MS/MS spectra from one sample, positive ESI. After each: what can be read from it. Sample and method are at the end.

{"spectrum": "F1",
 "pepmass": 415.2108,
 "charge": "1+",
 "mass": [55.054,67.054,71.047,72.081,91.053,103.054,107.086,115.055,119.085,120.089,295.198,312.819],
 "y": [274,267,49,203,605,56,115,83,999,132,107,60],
 "ion": ["C4H7+","C5H7+","","","","C8H7+","C8H11+","C9H7+","C9H11+","","",""]}
Composition C24H31O6+; not identified further. Estimated probability 0.91. Retention 1.8 min.
Structure candidates, most likely first: Schizandrin, COc1cc2c(c(OC)c1OC)-c1c(cc(OC)c(OC)c1OC)CC(C)(O)C(C)C2 as [M+H-H2O]+ (30%); CCc1ccc(C2OC3COC(c4ccc(CC)cc4)OC3C(C(O)CO)O2)cc1 as [M+H]+ (11%); not listed (59%)

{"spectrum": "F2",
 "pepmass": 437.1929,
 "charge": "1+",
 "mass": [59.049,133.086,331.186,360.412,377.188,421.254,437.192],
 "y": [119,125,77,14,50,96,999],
 "ion": ["C3H7O+","","","","","","precursor"]}
Composition C24H30NaO6+; not identified further. This ion alone may not settle the call. Estimated probability 0.93. Retention 2.7 min.

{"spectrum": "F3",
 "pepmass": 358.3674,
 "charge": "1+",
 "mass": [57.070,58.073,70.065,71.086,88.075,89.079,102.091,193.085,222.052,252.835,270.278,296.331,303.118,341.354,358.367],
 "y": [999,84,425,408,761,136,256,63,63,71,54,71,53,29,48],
 "ion": ["C4H9+","","","C5H11+","","","","","","","C17H36NO+ (loss of C5H12O)","C20H42N+ (loss of C2H6O2)","","","precursor"]}
Composition C22H48NO2+; not identified further. Estimated probability 1.00. Retention 3.4 min.

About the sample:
Source: Tunicata
Acquired on: 6545 Q-TOF LC/MS
Preparation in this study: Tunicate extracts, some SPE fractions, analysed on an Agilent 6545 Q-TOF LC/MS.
Method: Agilent 6545 Q-TOF LC/MS
Material: tunicate
Dataset: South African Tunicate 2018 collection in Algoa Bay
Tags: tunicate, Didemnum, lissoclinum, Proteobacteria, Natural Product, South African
